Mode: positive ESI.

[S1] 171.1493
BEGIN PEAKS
(55.055, 9%) = C4H7+
(72.045, 83%) = C3H6NO+
(83.086, 23%) = C6H11+
(89.071, 100%) = C3H9N2O+
(148.977, 6%)
(171.149, 90%) = precursor
END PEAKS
Likely formula C9H18N2O ([M+H]+, ion C9H19N2O+). Retention time: 26 s.
Possible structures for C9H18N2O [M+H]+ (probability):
3-Cyclohexyl-1,1-dimethylurea, CN(C)C(=O)NC1CCCCC1: 14%
none of these: 86%

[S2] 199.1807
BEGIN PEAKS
(72.045, 7%) = C3H6NO+
(74.097, 100%) = C4H12N+
(83.086, 7%) = C6H11+
(100.076, 33%) = C5H10NO+
(199.181, 25%) = precursor
END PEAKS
Likely formula C11H22N2O ([M+H]+, ion C11H23N2O+). Retention time: 29 s.
Possible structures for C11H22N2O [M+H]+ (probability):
3-cyclohexyl-1,1-diethylurea, CCN(CC)C(=O)NC1CCCCC1: 20%
none of these: 80%

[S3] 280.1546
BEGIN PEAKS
(134.096, 5%) = C9H12N+
(135.104, 2%) = C9H13N+•
(178.086, 2%) = C10H12NO2+
(182.118, 5%) = C10H16NO2+
(220.101, 3%)
(234.150, 4%) = C14H20NO2+
(235.109, 2%)
(262.110, 3%)
(262.144, 3%) = C15H20NO3+
(280.155, 100%) = precursor
END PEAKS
Ion formula C15H22NO4+; adduct and structure open. Retention time: 64 s.

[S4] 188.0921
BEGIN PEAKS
(60.045, 33%) = C2H6NO+
(84.045, 100%) = C4H6NO+
(110.061, 27%) = C6H8NO+
(111.045, 37%) = C6H7O2+
(126.055, 41%) = C6H8NO2+
(128.071, 84%) = C6H10NO2+
(129.055, 30%) = C6H9O3+
(146.081, 37%) = C6H12NO3+
(167.056, 55%)
(188.091, 31%) = precursor
END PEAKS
Ion formula C8H14NO4+; adduct and structure open. Class: Organooxygen compounds. Retention time: 65 s.

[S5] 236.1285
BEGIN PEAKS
(162.091, 3%) = C10H12NO+
(164.107, 3%) = C10H14NO+
(176.107, 3%) = C11H14NO+
(190.086, 4%) = C11H12NO2+
(190.123, 4%) = C12H16NO+
(192.101, 3%)
(218.117, 12%) = C13H16NO2+
(218.155, 3%)
(230.946, 2%)
(236.128, 100%) = precursor
END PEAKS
Ion formula C13H18NO3+; adduct and structure open. Retention time: 67 s.
Possible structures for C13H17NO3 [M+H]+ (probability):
Virosine B, O=C1C=C2CC3C(O)CC2(O1)C1CCCCN31: 16%
O=C1C=C2CC(O)C3CC2(O1)C1CCCCN31: 4%
O=C1C=C2C(O)CC3CC2(O1)C1CCCCN31: 3%
none of these: 77%

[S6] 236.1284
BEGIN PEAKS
(60.045, 2%) = C2H6NO+
(84.045, 4%) = C4H6NO+
(98.061, 3%) = C5H8NO+
(99.044, 3%) = C5H7O2+
(111.044, 2%) = C6H7O2+
(126.055, 9%) = C6H8NO2+
(138.055, 4%) = C7H8NO2+
(176.107, 5%) = C11H14NO+
(218.120, 5%)
(236.128, 100%) = precursor
END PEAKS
Ion formula C13H18NO3+; adduct and structure open. Retention time: 50 s.

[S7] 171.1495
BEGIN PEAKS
(55.055, 9%) = C4H7+
(72.045, 91%) = C3H6NO+
(83.086, 25%) = C6H11+
(89.071, 100%) = C3H9N2O+
(91.025, 5%)
(171.149, 87%) = precursor
END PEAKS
Likely formula C9H18N2O ([M+H]+, ion C9H19N2O+). Retention time: 46 s.
Possible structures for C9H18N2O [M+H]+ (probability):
3-Cyclohexyl-1,1-dimethylurea, CN(C)C(=O)NC1CCCCC1: 14%
none of these: 86%

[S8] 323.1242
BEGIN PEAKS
(74.097, 41%) = C4H12N+
(236.113, 8%)
(259.104, 7%)
(277.084, 6%)
(277.119, 14%) = C14H17N2O4+
(287.104, 11%) = C15H15N2O4+
(305.078, 9%)
(305.114, 22%) = C15H17N2O5+
(305.150, 8%)
(323.124, 100%) = precursor
END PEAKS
Ion formula C15H19N2O6+; adduct and structure open. Retention time: 61 s.

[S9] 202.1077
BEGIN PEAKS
(75.045, 86%) = C3H7O2+
(83.050, 25%) = C5H7O+
(84.045, 100%) = C4H6NO+
(97.065, 25%) = C6H9O+
(99.045, 96%) = C5H7O2+
(111.045, 29%) = C6H7O2+
(125.060, 30%) = C7H9O2+
(128.071, 22%) = C6H10NO2+
(142.086, 26%) = C7H12NO2+
(202.107, 37%) = precursor
END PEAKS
Ion formula C9H16NO4+; adduct and structure open. Retention time: 68 s.

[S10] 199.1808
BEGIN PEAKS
(55.055, 3%)
(72.045, 7%) = C3H6NO+
(74.097, 100%) = C4H12N+
(83.086, 8%) = C6H11+
(100.076, 34%) = C5H10NO+
(199.181, 26%) = precursor
END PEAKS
Likely formula C11H22N2O ([M+H]+, ion C11H23N2O+). Retention time: 70 s.
Possible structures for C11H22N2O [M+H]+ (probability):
3-cyclohexyl-1,1-diethylurea, CCN(CC)C(=O)NC1CCCCC1: 20%
none of these: 80%

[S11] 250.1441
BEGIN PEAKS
(98.060, 4%) = C5H8NO+
(126.055, 6%) = C6H8NO2+
(138.055, 10%) = C7H8NO2+
(176.107, 3%) = C11H14NO+
(190.123, 3%) = C12H16NO+
(204.101, 4%)
(206.117, 3%)
(232.096, 3%)
(232.136, 5%)
(250.144, 100%) = precursor
END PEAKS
Ion formula C14H20NO3+; adduct and structure open. Retention time: 62 s.

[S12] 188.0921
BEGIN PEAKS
(60.045, 10%) = C2H6NO+
(83.050, 22%) = C5H7O+
(84.045, 100%) = C4H6NO+
(85.029, 9%) = C4H5O2+
(110.060, 8%) = C6H8NO+
(111.044, 16%) = C6H7O2+
(126.055, 48%) = C6H8NO2+
(128.071, 22%) = C6H10NO2+
(167.056, 13%)
(188.092, 12%) = precursor
END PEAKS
Ion formula C8H14NO4+; adduct and structure open. Class: Organooxygen compounds. Retention time: 59 s.

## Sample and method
Source given for the study: environmental samples
MS platform: Q Exactive HF
Preparation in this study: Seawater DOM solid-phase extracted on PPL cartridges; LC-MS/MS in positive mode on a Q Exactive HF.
Sample: material: seawater dissolved organic matter; method: LC-MS/MS positive mode, Q Exactive HF; setting: incubation experiment E3; extract: PPL solid-phase extraction
Study: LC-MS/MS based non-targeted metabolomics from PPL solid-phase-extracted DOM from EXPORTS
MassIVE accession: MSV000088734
